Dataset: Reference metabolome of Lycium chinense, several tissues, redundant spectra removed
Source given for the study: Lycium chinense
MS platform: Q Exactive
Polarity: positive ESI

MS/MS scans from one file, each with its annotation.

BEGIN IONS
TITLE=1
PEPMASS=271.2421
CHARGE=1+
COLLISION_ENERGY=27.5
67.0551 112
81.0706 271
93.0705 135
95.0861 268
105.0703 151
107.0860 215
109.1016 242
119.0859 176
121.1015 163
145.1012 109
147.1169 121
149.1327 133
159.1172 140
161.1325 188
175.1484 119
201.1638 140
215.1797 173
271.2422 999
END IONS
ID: Composition C20H31+; not identified further.

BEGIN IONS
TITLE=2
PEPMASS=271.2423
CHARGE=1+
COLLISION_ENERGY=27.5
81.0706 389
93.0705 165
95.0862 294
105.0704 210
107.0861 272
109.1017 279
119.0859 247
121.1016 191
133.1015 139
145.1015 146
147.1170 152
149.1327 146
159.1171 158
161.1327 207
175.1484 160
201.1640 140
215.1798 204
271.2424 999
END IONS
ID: Composition C20H31+; not identified further.

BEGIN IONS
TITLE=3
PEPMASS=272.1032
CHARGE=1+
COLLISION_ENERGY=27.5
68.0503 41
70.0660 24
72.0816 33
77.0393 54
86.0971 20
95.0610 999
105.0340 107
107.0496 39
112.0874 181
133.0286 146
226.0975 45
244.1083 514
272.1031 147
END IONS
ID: Composition C14H14N3O3+; not identified further.

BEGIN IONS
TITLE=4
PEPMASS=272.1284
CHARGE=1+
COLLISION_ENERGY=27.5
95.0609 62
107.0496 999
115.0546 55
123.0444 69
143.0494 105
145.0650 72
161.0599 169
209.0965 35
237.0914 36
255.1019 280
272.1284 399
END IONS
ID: Higenamine, C16H17NO3, [M+H]+, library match (level 2). SMILES Oc1cc2c(cc1O)CCNC2Cc1ccc(O)cc1

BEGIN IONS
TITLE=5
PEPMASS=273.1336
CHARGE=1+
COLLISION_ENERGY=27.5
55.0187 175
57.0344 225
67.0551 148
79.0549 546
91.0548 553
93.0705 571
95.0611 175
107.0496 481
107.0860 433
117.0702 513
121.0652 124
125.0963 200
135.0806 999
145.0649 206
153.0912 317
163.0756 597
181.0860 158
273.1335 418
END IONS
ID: C13H21O6+ fits the precursor and fragments; [M+H]+ of C13H20O6. Structure not assigned.

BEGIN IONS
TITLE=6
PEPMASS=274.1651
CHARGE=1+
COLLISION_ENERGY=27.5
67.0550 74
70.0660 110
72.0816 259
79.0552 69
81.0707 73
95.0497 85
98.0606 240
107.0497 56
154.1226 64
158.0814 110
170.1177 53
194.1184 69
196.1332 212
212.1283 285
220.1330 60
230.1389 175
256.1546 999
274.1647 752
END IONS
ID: Likely formula C13H23NO5 ([M+H]+, ion C13H24NO5+).

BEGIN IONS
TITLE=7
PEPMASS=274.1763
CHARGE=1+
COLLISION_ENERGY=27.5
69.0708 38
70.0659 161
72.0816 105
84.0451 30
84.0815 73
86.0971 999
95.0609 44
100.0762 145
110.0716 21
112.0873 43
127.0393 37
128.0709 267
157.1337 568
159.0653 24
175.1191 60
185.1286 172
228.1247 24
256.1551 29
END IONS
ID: Likely formula C12H23N3O4 ([M+H]+, ion C12H24N3O4+). Likely class: Polypeptides.
Chance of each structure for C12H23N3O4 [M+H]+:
Ile-Ala-Ala, CCC(C)C(N)C(=O)NC(C)C(=O)NC(C)C(=O)O, p=0.15
Leu-Ala-Ala, CC(C)CC(N)C(=O)NC(C)C(=O)NC(C)C(=O)O, p=0.11
something else, p=0.74

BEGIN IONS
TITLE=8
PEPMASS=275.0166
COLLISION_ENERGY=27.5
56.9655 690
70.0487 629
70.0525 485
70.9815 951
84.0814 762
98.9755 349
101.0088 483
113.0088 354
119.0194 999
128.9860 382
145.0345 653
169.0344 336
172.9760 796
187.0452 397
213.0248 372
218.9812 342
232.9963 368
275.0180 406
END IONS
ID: Unassigned.

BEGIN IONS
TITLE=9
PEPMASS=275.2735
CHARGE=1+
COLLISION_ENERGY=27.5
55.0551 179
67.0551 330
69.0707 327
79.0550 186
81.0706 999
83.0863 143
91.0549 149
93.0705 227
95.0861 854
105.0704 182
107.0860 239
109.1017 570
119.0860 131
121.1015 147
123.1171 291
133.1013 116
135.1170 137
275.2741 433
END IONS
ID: Composition C20H35+; not identified further.
Chance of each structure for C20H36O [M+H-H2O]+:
icosa-9,11,14-trien-8-ol, CCCCCC=CCC=CC=CC(O)CCCCCCC, p=0.06
6R,7S-Epoxy-3Z,9Z-eicosadiene, CCC=CCC1OC1CC=CCCCCCCCCCC, p=0.04
something else, p=0.90

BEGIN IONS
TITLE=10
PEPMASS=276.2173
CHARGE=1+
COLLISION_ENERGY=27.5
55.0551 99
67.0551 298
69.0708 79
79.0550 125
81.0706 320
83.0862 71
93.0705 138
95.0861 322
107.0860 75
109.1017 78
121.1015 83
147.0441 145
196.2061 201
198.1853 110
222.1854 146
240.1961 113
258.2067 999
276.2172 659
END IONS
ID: Likely formula C14H29NO4 ([M+H]+, ion C14H30NO4+).

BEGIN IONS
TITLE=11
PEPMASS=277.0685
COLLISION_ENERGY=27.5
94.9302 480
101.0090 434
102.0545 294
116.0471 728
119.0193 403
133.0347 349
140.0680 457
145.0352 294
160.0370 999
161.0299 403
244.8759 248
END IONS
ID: Not annotated.

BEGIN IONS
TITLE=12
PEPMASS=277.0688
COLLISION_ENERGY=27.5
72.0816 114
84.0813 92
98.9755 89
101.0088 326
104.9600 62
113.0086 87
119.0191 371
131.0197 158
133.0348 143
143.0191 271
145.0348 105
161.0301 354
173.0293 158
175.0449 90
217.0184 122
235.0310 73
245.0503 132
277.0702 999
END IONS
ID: Unknown.

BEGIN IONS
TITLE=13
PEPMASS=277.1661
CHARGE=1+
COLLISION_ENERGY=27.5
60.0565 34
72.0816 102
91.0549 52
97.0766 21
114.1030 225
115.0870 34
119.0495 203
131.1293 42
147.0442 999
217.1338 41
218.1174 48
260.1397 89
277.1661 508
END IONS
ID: Coumaroyl agmatine, C14H20N4O2, [M+H]+, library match (level 2). SMILES NC(N)=NCCCCNC(=O)C=Cc1ccc(O)cc1

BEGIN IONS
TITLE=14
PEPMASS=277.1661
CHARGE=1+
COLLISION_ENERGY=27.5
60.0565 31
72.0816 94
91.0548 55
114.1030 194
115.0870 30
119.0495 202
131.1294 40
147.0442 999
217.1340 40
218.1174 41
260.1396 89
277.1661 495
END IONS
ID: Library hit: Coumaroyl agmatine; C14H20N4O2; [M+H]+; C(N)(N)=NCCCCNC(=O)C=Cc1ccc(O)cc1.

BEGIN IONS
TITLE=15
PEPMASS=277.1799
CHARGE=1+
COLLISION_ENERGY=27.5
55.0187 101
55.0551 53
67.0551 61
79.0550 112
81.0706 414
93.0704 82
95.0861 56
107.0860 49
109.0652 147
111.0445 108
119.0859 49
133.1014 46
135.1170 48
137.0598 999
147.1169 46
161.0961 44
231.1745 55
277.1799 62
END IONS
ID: Composition C17H25O3+; not identified further.

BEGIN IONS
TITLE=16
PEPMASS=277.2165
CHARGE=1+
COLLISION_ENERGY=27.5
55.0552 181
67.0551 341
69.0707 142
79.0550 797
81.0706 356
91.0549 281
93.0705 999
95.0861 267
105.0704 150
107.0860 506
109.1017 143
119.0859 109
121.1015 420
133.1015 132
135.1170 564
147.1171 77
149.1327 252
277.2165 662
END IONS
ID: [M+H-H2O]+ of FA 18:3;O, C18H30O3; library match, given at the level the spectrum supports. Belongs to fatty acid.

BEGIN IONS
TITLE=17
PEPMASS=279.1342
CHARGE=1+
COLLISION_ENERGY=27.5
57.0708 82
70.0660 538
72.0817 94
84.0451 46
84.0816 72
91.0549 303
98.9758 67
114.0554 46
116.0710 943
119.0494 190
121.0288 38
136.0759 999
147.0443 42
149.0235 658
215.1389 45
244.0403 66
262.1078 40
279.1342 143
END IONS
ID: [M+H]+ of C14H18N2O4. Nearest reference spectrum tyrosyl-proline, NC(Cc1ccc(O)cc1)C(=O)N1CCCC1C(=O)O; the fit is partial, so an isomer is as likely. Compound class: Carboxylic acids and derivatives.

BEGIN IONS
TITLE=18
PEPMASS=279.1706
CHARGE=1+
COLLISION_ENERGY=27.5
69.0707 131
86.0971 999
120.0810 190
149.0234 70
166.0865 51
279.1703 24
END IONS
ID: Likely formula C15H22N2O3 ([M+H]+, ion C15H23N2O3+). Likely class: Carboxylic acids and derivatives.
Chance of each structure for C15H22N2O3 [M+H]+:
H-Ile-Phe, CCC(C)C(N)C(=O)NC(Cc1ccccc1)C(=O)O, p=0.17
H-Leu-Phe-OH, CC(C)CC(N)C(=O)NC(Cc1ccccc1)C(=O)O, p=0.06
something else, p=0.77

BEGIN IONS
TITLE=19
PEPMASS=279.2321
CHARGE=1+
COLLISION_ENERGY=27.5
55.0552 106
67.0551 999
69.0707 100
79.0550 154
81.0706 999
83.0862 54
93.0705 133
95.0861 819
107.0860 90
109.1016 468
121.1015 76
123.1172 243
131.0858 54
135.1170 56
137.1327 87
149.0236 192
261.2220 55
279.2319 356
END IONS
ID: Composition C18H31O2+; not identified further. Likely class: Fatty Acyls.

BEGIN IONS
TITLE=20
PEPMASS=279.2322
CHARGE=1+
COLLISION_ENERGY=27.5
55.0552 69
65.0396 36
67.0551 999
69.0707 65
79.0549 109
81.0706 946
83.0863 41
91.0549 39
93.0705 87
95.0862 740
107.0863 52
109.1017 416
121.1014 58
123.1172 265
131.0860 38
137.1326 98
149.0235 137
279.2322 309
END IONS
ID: Composition C18H31O2+; not identified further.

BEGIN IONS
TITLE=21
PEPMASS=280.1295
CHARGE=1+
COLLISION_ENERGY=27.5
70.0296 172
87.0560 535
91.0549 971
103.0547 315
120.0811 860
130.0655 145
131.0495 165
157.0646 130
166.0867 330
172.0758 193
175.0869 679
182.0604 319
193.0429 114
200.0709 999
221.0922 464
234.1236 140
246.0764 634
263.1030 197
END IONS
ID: Putatively asparaginyl-phenylalanine (C13H17N3O4, [M+H]+): NC(=O)CC(N)C(=O)NC(Cc1ccccc1)C(=O)O

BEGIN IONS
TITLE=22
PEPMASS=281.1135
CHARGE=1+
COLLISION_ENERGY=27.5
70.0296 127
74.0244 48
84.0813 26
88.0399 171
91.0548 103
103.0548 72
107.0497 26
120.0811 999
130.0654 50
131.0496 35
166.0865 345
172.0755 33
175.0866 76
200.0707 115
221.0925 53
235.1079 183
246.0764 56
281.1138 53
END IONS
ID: Likely formula C13H16N2O5 ([M+H]+, ion C13H17N2O5+).
Chance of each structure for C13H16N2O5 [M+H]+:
beta-aspartyl-phenylalanine, NC(CC(=O)NC(Cc1ccccc1)C(=O)O)C(=O)O, p=0.54
Asp-Phe, NC(CC(=O)O)C(=O)NC(Cc1ccccc1)C(=O)O, p=0.06
something else, p=0.40

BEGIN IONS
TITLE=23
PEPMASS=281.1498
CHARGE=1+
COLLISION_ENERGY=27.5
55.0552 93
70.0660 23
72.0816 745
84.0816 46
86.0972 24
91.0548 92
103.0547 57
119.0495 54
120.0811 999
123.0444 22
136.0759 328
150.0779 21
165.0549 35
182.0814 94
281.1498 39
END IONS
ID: Likely formula C14H20N2O4 ([M+H]+, ion C14H21N2O4+). Likely class: Carboxylic acids and derivatives.
Chance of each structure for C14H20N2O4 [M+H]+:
Val-Tyr, CC(C)C(N)C(=O)NC(Cc1ccc(O)cc1)C(=O)O, p=0.17
Tyrosyl-Valine, CC(C)C(NC(=O)C(N)Cc1ccc(O)cc1)C(=O)O, p=0.04
something else, p=0.79

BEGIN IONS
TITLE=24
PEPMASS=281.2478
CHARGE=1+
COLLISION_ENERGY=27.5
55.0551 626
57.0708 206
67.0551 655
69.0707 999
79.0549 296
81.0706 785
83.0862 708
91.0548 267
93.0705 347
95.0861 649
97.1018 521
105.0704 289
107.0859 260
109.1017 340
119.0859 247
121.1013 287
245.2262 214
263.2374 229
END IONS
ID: Composition C18H33O2+; not identified further. Likely class: Fatty Acyls.

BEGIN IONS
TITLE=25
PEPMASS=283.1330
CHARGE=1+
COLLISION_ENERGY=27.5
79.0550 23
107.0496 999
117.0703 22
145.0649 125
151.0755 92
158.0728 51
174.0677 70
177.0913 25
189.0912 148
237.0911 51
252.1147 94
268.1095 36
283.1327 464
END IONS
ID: Composition C18H19O3+; not identified further.

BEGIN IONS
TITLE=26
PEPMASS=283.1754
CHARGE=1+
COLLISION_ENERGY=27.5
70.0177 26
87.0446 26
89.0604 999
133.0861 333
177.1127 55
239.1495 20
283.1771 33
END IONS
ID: Level 2: Hexaethylene glycol | C12H26O7 | [M+H]+ | OCCOCCOCCOCCOCCOCCO

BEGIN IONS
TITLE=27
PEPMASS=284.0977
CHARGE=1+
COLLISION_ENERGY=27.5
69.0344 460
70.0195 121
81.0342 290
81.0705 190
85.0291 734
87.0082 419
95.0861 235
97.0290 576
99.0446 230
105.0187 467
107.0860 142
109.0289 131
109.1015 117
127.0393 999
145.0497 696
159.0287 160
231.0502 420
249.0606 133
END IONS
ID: Likely formula C9H14O9 ([M+NH4]+, ion C9H18NO9+).
Chance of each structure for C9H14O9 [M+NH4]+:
O=C(O)CC(=O)OCC1OC(O)C(O)C(O)C1O, p=0.38
something else, p=0.62

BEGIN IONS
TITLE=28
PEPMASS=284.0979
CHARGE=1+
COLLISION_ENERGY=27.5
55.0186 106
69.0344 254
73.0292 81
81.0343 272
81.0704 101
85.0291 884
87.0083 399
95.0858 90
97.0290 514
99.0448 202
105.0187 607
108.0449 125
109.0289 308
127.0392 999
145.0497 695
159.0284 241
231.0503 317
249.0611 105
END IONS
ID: Likely formula C9H14O9 ([M+NH4]+, ion C9H18NO9+).
Chance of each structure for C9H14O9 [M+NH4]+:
O=C(O)CC(=O)OCC1OC(O)C(O)C(O)C1O, p=0.38
something else, p=0.62

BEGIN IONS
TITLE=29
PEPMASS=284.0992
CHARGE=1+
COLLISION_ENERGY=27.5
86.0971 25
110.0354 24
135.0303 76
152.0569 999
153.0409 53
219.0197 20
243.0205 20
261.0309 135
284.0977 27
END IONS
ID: Likely formula C10H13N5O5 ([M+H]+, ion C10H14N5O5+). Likely class: Purine nucleosides.
Chance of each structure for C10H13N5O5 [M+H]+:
Guanosine, Nc1nc2c(ncn2C2OC(CO)C(O)C2O)c(=O)[nH]1, p=0.43
something else, p=0.57
